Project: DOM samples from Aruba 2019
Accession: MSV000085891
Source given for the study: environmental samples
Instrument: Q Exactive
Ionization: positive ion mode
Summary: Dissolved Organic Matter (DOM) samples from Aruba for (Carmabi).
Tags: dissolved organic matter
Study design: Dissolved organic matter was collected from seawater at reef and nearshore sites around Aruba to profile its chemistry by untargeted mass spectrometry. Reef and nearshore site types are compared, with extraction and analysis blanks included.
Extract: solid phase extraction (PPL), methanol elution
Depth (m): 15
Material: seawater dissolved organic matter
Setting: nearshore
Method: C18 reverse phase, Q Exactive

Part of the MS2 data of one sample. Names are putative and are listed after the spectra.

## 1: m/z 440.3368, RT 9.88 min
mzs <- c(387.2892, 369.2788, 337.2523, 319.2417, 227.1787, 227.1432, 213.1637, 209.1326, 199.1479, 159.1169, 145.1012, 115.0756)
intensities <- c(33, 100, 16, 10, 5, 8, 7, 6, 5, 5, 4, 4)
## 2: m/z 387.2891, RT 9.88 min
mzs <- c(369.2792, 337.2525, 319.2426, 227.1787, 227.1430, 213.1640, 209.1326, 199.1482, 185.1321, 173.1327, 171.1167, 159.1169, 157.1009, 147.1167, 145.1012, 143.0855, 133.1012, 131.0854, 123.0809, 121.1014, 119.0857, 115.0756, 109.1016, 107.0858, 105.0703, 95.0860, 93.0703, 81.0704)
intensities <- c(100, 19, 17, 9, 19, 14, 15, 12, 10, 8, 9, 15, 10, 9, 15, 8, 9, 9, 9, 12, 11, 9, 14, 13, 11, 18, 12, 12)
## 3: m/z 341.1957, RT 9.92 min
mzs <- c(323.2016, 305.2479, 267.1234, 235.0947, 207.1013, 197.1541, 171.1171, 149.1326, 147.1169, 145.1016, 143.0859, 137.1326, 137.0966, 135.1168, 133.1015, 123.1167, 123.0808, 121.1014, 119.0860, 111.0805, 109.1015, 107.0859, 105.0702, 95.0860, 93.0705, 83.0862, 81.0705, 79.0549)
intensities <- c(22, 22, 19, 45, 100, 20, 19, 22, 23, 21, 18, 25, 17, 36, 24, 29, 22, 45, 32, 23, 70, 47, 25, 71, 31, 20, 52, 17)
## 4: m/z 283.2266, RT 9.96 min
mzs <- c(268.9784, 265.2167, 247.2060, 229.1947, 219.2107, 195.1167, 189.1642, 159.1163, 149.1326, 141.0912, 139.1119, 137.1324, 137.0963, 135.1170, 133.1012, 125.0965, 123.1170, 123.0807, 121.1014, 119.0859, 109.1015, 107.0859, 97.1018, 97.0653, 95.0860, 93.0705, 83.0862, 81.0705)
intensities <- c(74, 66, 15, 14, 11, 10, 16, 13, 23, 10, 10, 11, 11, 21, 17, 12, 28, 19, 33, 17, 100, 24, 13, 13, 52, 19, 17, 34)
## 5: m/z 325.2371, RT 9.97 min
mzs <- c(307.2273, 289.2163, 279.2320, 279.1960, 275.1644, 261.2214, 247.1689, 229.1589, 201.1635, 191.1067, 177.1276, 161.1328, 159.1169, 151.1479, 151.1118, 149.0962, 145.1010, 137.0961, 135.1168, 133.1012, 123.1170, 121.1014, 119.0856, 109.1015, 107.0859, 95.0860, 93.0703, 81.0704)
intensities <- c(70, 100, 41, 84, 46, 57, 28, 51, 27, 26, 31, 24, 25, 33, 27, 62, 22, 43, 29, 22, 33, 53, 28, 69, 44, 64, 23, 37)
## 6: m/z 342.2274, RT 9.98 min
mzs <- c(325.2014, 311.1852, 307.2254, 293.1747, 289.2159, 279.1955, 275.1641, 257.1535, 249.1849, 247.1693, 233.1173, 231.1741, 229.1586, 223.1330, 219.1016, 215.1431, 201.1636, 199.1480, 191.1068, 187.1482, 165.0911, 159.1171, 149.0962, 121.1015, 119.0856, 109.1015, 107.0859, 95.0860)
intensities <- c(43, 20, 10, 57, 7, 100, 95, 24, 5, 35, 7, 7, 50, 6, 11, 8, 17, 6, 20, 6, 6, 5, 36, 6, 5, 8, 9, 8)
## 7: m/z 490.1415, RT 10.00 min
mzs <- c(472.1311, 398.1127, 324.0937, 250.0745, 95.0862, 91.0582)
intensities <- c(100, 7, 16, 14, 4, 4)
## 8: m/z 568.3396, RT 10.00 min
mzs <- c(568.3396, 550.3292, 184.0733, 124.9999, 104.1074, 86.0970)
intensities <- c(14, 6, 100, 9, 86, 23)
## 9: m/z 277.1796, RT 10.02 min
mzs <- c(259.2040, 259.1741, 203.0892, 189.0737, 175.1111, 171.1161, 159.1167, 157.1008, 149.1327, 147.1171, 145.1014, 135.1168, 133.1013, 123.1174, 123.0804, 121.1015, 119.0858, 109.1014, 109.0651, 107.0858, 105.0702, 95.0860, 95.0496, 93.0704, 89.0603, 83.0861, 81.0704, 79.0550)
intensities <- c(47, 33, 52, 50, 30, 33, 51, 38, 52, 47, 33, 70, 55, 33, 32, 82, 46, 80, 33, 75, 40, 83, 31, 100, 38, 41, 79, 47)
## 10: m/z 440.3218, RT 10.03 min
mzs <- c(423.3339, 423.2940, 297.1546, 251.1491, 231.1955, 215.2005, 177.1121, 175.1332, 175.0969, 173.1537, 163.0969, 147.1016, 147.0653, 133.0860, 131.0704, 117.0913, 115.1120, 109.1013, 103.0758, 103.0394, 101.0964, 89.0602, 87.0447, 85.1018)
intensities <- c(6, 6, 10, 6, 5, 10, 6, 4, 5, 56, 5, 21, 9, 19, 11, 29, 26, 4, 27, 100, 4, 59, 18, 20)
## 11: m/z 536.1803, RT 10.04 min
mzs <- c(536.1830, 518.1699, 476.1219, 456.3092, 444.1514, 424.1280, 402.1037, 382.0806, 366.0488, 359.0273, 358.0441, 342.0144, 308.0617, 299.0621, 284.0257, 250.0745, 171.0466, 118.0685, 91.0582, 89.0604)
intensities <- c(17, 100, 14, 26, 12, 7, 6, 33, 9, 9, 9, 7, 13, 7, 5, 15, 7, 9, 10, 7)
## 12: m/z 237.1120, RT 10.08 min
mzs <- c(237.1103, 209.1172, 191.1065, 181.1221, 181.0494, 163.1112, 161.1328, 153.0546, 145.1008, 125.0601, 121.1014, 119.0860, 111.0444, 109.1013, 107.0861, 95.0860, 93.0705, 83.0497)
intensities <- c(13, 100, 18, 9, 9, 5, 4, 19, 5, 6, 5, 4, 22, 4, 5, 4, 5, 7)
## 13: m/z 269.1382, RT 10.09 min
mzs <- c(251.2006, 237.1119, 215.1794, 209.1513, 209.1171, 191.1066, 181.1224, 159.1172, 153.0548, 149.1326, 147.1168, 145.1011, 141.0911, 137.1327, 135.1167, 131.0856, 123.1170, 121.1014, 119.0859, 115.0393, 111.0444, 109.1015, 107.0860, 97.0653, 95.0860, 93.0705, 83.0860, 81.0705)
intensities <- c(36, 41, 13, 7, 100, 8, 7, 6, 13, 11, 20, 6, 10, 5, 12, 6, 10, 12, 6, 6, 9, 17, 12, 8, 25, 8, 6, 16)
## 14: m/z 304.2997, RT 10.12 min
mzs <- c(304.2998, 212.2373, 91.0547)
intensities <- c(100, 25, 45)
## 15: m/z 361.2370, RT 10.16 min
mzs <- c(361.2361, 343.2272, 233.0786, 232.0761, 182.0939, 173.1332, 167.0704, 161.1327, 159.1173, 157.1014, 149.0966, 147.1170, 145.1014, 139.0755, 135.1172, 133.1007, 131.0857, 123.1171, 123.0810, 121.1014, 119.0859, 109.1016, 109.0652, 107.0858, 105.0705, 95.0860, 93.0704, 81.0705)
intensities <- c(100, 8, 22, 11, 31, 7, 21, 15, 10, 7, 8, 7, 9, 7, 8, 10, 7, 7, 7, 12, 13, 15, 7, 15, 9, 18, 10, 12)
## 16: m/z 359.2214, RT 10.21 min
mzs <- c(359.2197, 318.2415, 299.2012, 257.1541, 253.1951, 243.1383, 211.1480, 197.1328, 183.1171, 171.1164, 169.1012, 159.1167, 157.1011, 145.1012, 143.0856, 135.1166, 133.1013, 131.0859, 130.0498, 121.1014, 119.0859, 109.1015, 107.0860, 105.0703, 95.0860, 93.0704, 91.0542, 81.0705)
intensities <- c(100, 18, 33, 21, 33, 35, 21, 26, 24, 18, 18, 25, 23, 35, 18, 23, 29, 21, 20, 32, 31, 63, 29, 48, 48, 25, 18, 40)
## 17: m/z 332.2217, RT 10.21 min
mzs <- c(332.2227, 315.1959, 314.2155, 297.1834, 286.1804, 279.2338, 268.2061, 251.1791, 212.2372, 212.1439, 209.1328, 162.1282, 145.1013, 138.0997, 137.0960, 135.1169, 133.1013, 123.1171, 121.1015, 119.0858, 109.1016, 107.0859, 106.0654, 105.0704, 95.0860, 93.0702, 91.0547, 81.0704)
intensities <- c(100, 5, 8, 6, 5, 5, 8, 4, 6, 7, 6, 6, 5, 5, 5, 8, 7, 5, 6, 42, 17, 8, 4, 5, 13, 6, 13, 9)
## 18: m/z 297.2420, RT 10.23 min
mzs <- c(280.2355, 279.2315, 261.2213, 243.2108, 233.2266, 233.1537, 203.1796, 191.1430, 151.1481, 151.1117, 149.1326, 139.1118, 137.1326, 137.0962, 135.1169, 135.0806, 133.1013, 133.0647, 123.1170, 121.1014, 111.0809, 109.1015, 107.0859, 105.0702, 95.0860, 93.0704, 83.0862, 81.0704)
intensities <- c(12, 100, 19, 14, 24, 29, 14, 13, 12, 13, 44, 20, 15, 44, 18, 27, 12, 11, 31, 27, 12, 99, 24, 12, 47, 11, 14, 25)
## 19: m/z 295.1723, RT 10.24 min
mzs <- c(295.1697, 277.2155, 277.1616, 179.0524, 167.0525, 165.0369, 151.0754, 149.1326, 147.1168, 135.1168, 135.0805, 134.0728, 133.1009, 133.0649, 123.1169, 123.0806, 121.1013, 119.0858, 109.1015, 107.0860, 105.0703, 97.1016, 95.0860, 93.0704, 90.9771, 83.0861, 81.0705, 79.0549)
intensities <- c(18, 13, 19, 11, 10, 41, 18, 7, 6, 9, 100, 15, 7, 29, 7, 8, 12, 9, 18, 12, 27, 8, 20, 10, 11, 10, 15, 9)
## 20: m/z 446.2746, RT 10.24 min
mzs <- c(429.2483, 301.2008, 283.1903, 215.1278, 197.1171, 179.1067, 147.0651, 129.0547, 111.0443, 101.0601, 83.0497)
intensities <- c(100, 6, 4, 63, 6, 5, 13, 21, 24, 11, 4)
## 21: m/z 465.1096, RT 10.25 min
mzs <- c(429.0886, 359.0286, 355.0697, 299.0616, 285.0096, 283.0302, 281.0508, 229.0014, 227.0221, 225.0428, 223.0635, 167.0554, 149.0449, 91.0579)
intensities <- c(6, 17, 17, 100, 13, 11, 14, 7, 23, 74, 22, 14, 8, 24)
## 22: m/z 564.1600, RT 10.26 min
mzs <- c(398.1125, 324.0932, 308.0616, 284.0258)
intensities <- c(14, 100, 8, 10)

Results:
1 (440.3368): Level 3: C25H42O5 | [M+NH4]+ | Cholic Acid, Methyl Ester or isomer | COC(=O)CCC(C)C1CCC2C3C(O)CC4CC(O)CCC4(C)C3CC(O)C12C. Belongs to Lipids and lipid-like molecules > Steroids and steroid derivatives.
Annotated peaks: 115.0756 C6H11O2+ | 159.1169 C12H15+ | 199.1479 C15H19+ | 209.1326 C16H17+ | 213.1637 C16H21+ | 337.2523 C24H33O+ | 369.2788 C25H37O2+ (H9NO3 lost) | 387.2892 C25H39O3+ (2 H2O + NH3 lost)
2 (387.2891): Ion formula C25H39O3+; adduct and structure open. Likely class: Steroids and steroid derivatives.
Annotated peaks: 81.0704 C6H9+ | 93.0703 C7H9+ | 95.0860 C7H11+ | 105.0703 C8H9+ | 107.0858 C8H11+ | 109.1016 C8H13+ | 115.0756 C6H11O2+ | 119.0857 C9H11+ | 121.1014 C9H13+ | 123.0809 C8H11O+ | 131.0854 C10H11+ | 133.1012 C10H13+ | 143.0855 C11H11+ | 145.1012 C11H13+ | 147.1167 C11H15+ | 157.1009 C12H13+ | 159.1169 C12H15+ | 171.1167 C13H15+ | 173.1327 C13H17+ | 185.1321 C14H17+ | 199.1482 C15H19+ | 209.1326 C16H17+ | 213.1640 C16H21+ | 227.1430 C16H19O+ | 319.2426 C24H31+ (CH8O3 lost) | 337.2525 C24H33O+ (CH6O2 lost) | 369.2792 C25H37O2+ (H2O lost)
3 (341.1957): Ion formula C18H29O6+; adduct and structure open.
Annotated peaks: 79.0549 C6H7+ | 81.0705 C6H9+ | 83.0862 C6H11+ | 93.0705 C7H9+ | 95.0860 C7H11+ | 105.0702 C8H9+ | 107.0859 C8H11+ | 109.1015 C8H13+ | 111.0805 C7H11O+ | 119.0860 C9H11+ | 121.1014 C9H13+ | 123.0808 C8H11O+ | 123.1167 C9H15+ | 133.1015 C10H13+ | 135.1168 C10H15+ | 137.0966 C9H13O+ | 137.1326 C10H17+ | 143.0859 C11H11+ | 145.1016 C11H13+ | 147.1169 C11H15+ | 149.1326 C11H17+ | 171.1171 C13H15+ | 197.1541 C12H21O2+ | 207.1013 C12H15O3+ | 267.1234 C14H19O5+ (C4H10O lost)
4 (283.2266): Ion formula C17H31O3+; adduct and structure open.
Annotated peaks: 81.0705 C6H9+ | 83.0862 C6H11+ | 93.0705 C7H9+ | 95.0860 C7H11+ | 97.0653 C6H9O+ | 97.1018 C7H13+ | 107.0859 C8H11+ | 109.1015 C8H13+ | 119.0859 C9H11+ | 121.1014 C9H13+ | 123.0807 C8H11O+ | 123.1170 C9H15+ | 125.0965 C8H13O+ | 133.1012 C10H13+ | 135.1170 C10H15+ | 137.0963 C9H13O+ | 137.1324 C10H17+ | 139.1119 C9H15O+ | 141.0912 C8H13O2+ | 149.1326 C11H17+ | 189.1642 C14H21+ (C3H10O3 lost) | 219.2107 C16H27+ (CH2O2 + H2O lost) | 229.1947 C17H25+ (3 H2O lost) | 247.2060 C17H27O+ (2 H2O lost) | 265.2167 C17H29O2+ (H2O lost)
5 (325.2371): Ion formula C19H33O4+; adduct and structure open.
Annotated peaks: 81.0704 C6H9+ | 93.0703 C7H9+ | 95.0860 C7H11+ | 107.0859 C8H11+ | 109.1015 C8H13+ | 119.0856 C9H11+ | 121.1014 C9H13+ | 123.1170 C9H15+ | 133.1012 C10H13+ | 135.1168 C10H15+ | 137.0961 C9H13O+ | 145.1010 C11H13+ | 149.0962 C10H13O+ | 151.1118 C10H15O+ | 151.1479 C11H19+ | 159.1169 C12H15+ | 161.1328 C12H17+ | 177.1276 C12H17O+ | 229.1589 C16H21O+ (C3H12O3 lost) | 247.1689 C16H23O2+ (C3H10O2 lost) | 261.2214 C18H29O+ (CH2O2 + H2O lost) | 279.1960 C17H27O3+ (C2H6O lost) | 279.2320 C18H31O2+ (CH2O2 lost) | 289.2163 C19H29O2+ (2 H2O lost) | 307.2273 C19H31O3+ (H2O lost)
6 (342.2274): Ion formula C18H32NO5+; adduct and structure open.
Annotated peaks: 95.0860 C7H11+ | 107.0859 C8H11+ | 109.1015 C8H13+ | 119.0856 C9H11+ | 121.1015 C9H13+ | 149.0962 C10H13O+ | 159.1171 C12H15+ | 165.0911 C10H13O2+ | 187.1482 C14H19+ | 199.1480 C15H19+ | 201.1636 C15H21+ | 215.1431 C15H19O+ | 223.1330 C13H19O3+ | 229.1586 C16H21O+ | 231.1741 C16H23O+ | 247.1693 C16H23O2+ (C2H9NO3 lost) | 249.1849 C16H25O2+ (C2H7NO3 lost) | 257.1535 C17H21O2+ (CH11NO3 lost) | 275.1641 C17H23O3+ (CH9NO2 lost) | 279.1955 C17H27O3+ (CH5NO2 lost) | 293.1747 C17H25O4+ (CH7NO lost) | 311.1852 C17H27O5+ (CH5N lost) | 325.2014 C18H29O5+ (NH3 lost)
7 (490.1415): Formula only (level 4): ion C19H21FN9O4S+; adduct uncertain.
Annotated peaks: 91.0582 C4H11S+ | 95.0862 C7H11+ | 250.0745 C10H9FN5O2+ | 324.0937 C13H15FN5O2S+ | 398.1127 C16H13FN9O3+ (C3H8OS lost) | 472.1311 C19H19FN9O3S+ (H2O lost)
8 (568.3396): Fragments are those of a lysophosphatidylcholine. Mass fits LPC 22:6, C30H50NO7P, as [M+H]+. Double-bond position and branching are not determined.
Annotated peaks: 86.0970 C5H12N+ | 104.1074 C5H14NO+ | 124.9999 C2H6O4P+ | 184.0733 C5H15NO4P+ | 550.3292 C30H49NO6P+ (H2O lost) | 568.3396 C30H51NO7P+ precursor
9 (277.1796): Ion formula C17H25O3+; adduct and structure open.
Annotated peaks: 79.0550 C6H7+ | 81.0704 C6H9+ | 83.0861 C6H11+ | 93.0704 C7H9+ | 95.0496 C6H7O+ | 95.0860 C7H11+ | 105.0702 C8H9+ | 107.0858 C8H11+ | 109.0651 C7H9O+ | 109.1014 C8H13+ | 119.0858 C9H11+ | 121.1015 C9H13+ | 123.0804 C8H11O+ | 123.1174 C9H15+ | 133.1013 C10H13+ | 135.1168 C10H15+ | 145.1014 C11H13+ | 147.1171 C11H15+ | 149.1327 C11H17+ | 157.1008 C12H13+ | 159.1167 C12H15+ | 171.1161 C13H15+ | 175.1111 C12H15O+
10 (440.3218): Ion C21H46NO8+, likely [M+NH4]+ of C21H42O8; structure open. Likely class: Carboxylic acids and derivatives.
Structure candidates for C21H42O8 [M+NH4]+, most likely first: CCCCCCCCCOCCOCCOCCOCCOCCOCC(=O)O 43% | something else 57%
Annotated peaks: 85.1018 C6H13+ | 87.0447 C4H7O2+ | 89.0602 C4H9O2+ | 101.0964 C6H13O+ | 103.0394 C4H7O3+ | 103.0758 C5H11O2+ | 109.1013 C8H13+ | 115.1120 C7H15O+ | 117.0913 C6H13O2+ | 131.0704 C6H11O3+ | 133.0860 C6H13O3+ | 147.0653 C6H11O4+ | 147.1016 C7H15O3+ | 163.0969 C7H15O4+ | 173.1537 C10H21O2+ | 175.0969 C8H15O4+ | 175.1332 C9H19O3+ | 177.1121 C8H17O4+ | 215.2005 C13H27O2+ | 231.1955 C13H27O3+ | 251.1491 C11H23O6+ | 297.1546 C12H25O8+
11 (536.1803): Best formula C22H24F3N9O2S as [M+H]+; not identified further.
Annotated peaks: 91.0582 C4H11S+ | 118.0685 C5H12NS+ | 250.0745 C10H9FN5O2+ | 359.0273 C13H5F2N8OS+ | 366.0488 C12H7F3N9S+ | 402.1037 C16H11F3N9O+ | 424.1280 C16H17F3N9S+ | 444.1514 C19H17F3N9O+ (C3H8OS lost) | 476.1219 C19H17F3N9OS+ (C3H8O lost) | 518.1699 C22H23F3N9OS+ (H2O lost) | 536.1830 C22H25F3N9O2S+ precursor
12 (237.1120): Ion formula C13H17O4+; adduct and structure open.
Annotated peaks: 83.0497 C5H7O+ | 93.0705 C7H9+ | 95.0860 C7H11+ | 107.0861 C8H11+ | 109.1013 C8H13+ | 111.0444 C6H7O2+ | 119.0860 C9H11+ | 121.1014 C9H13+ | 125.0601 C7H9O2+ | 145.1008 C11H13+ (C2H4O4 lost) | 153.0546 C8H9O3+ (C5H8O lost) | 163.1112 C11H15O+ (C2H2O3 lost) | 181.0494 C9H9O4+ (C4H8 lost) | 181.1221 C11H17O2+ (C2O2 lost) | 191.1065 C12H15O2+ (CH2O2 lost) | 209.1172 C12H17O3+ (CO lost) | 237.1103 C13H17O4+ precursor
13 (269.1382): Ion C14H21O5+, likely [M+H]+ of C14H20O5; structure open.
Annotated peaks: 81.0705 C6H9+ | 83.0860 C6H11+ | 93.0705 C7H9+ | 95.0860 C7H11+ | 97.0653 C6H9O+ | 107.0860 C8H11+ | 109.1015 C8H13+ | 111.0444 C6H7O2+ | 115.0393 C5H7O3+ | 119.0859 C9H11+ | 121.1014 C9H13+ | 123.1170 C9H15+ | 131.0856 C10H11+ | 135.1167 C10H15+ | 137.1327 C10H17+ | 141.0911 C8H13O2+ | 145.1011 C11H13+ | 147.1168 C11H15+ | 149.1326 C11H17+ | 153.0548 C8H9O3+ | 159.1172 C12H15+ | 181.1224 C11H17O2+ (C3H4O3 lost) | 191.1066 C12H15O2+ (C2H6O3 lost) | 209.1171 C12H17O3+ (C2H4O2 lost) | 237.1119 C13H17O4+ (CH4O lost)
14 (304.2997): Ion formula C21H38N+; adduct and structure open. Likely class: Benzene and substituted derivatives.
Annotated peaks: 91.0547 C7H7+ | 212.2373 C14H30N+ (C7H8 lost) | 304.2998 C21H38N+ precursor
15 (361.2370): Ion formula C22H33O4+; adduct and structure open.
Annotated peaks: 81.0705 C6H9+ | 93.0704 C7H9+ | 95.0860 C7H11+ | 105.0705 C8H9+ | 107.0858 C8H11+ | 109.0652 C7H9O+ | 109.1016 C8H13+ | 119.0859 C9H11+ | 121.1014 C9H13+ | 123.0810 C8H11O+ | 123.1171 C9H15+ | 131.0857 C10H11+ | 133.1007 C10H13+ | 135.1172 C10H15+ | 139.0755 C8H11O2+ | 145.1014 C11H13+ | 147.1170 C11H15+ | 149.0966 C10H13O+ | 157.1014 C12H13+ | 159.1173 C12H15+ | 161.1327 C12H17+ | 167.0704 C9H11O3+ | 173.1332 C13H17+ | 182.0939 C10H14O3+• | 343.2272 C22H31O3+ (H2O lost) | 361.2361 C22H33O4+ precursor
16 (359.2214): Unknown.
17 (332.2217): Ion formula C20H30NO3+; adduct and structure open.
Annotated peaks: 81.0704 C6H9+ | 91.0547 C7H7+ | 93.0702 C7H9+ | 95.0860 C7H11+ | 105.0704 C8H9+ | 106.0654 C7H8N+ | 107.0859 C8H11+ | 109.1016 C8H13+ | 119.0858 C9H11+ | 121.1015 C9H13+ | 123.1171 C9H15+ | 133.1013 C10H13+ | 135.1169 C10H15+ | 137.0960 C9H13O+ | 145.1013 C11H13+ | 162.1282 C11H16N+ | 212.1439 C15H18N+ | 251.1791 C19H23+ (CH7NO3 lost) | 268.2061 C19H26N+ (CH2O2 + H2O lost) | 286.1804 C18H24NO2+ (C2H6O lost) | 315.1959 C20H27O3+ (NH3 lost) | 332.2227 C20H30NO3+ precursor
18 (297.2420): Ion formula C18H33O3+; adduct and structure open.
Annotated peaks: 81.0704 C6H9+ | 83.0862 C6H11+ | 93.0704 C7H9+ | 95.0860 C7H11+ | 105.0702 C8H9+ | 107.0859 C8H11+ | 109.1015 C8H13+ | 111.0809 C7H11O+ | 121.1014 C9H13+ | 123.1170 C9H15+ | 133.0647 C9H9O+ | 133.1013 C10H13+ | 135.0806 C9H11O+ | 135.1169 C10H15+ | 137.0962 C9H13O+ | 137.1326 C10H17+ | 139.1118 C9H15O+ | 149.1326 C11H17+ | 151.1117 C10H15O+ | 151.1481 C11H19+ | 203.1796 C15H23+ (C3H10O3 lost) | 233.2266 C17H29+ (CH2O2 + H2O lost) | 243.2108 C18H27+ (3 H2O lost) | 261.2213 C18H29O+ (2 H2O lost) | 279.2315 C18H31O2+ (H2O lost)
19 (295.1723): Ion formula C17H27O2S+; adduct and structure open.
Annotated peaks: 79.0549 C6H7+ | 81.0705 C6H9+ | 83.0861 C6H11+ | 93.0704 C7H9+ | 95.0860 C7H11+ | 97.1016 C7H13+ | 105.0703 C8H9+ | 107.0860 C8H11+ | 109.1015 C8H13+ | 119.0858 C9H11+ | 121.1013 C9H13+ | 123.0806 C8H11O+ | 123.1169 C9H15+ | 133.0649 C9H9O+ | 133.1009 C10H13+ | 134.0728 C9H10O+• | 135.0805 C9H11O+ | 135.1168 C10H15+ | 147.1168 C11H15+ | 149.1326 C11H17+ | 151.0754 C9H11O2+ | 165.0369 C9H9OS+ | 167.0525 C9H11OS+ | 179.0524 C10H11OS+ | 277.1616 C17H25OS+ (H2O lost) | 295.1697 C17H27O2S+ precursor
20 (446.2746): Ion formula C22H40NO8+; adduct and structure open.
Annotated peaks: 83.0497 C5H7O+ | 101.0601 C5H9O2+ | 111.0443 C6H7O2+ | 129.0547 C6H9O3+ | 147.0651 C6H11O4+ | 179.1067 C11H15O2+ | 197.1171 C11H17O3+ | 215.1278 C11H19O4+ | 283.1903 C16H27O4+ | 301.2008 C16H29O5+ | 429.2483 C22H37O8+ (NH3 lost)
21 (465.1096): Level 3: related to the [M+H-2H2O]+ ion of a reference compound, CC1CN(c2ccc(OC(F)(F)F)cc2)CC(C)N1S(=O)(=O)c1cccc2c1CC(C(=O)O)C2, with +O -CH2 (+1.9793 Da). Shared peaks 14, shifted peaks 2. Ion formula C22H20F3N2O4S+. Treat the relationship as a lead only.
Annotated peaks: 91.0579 C4H11S+ | 283.0302 C15H9NO3S+• | 355.0697 C19H10F3N2O2+ | 359.0286 C17H6F3N2O4+
22 (564.1600): No confident match or formula.
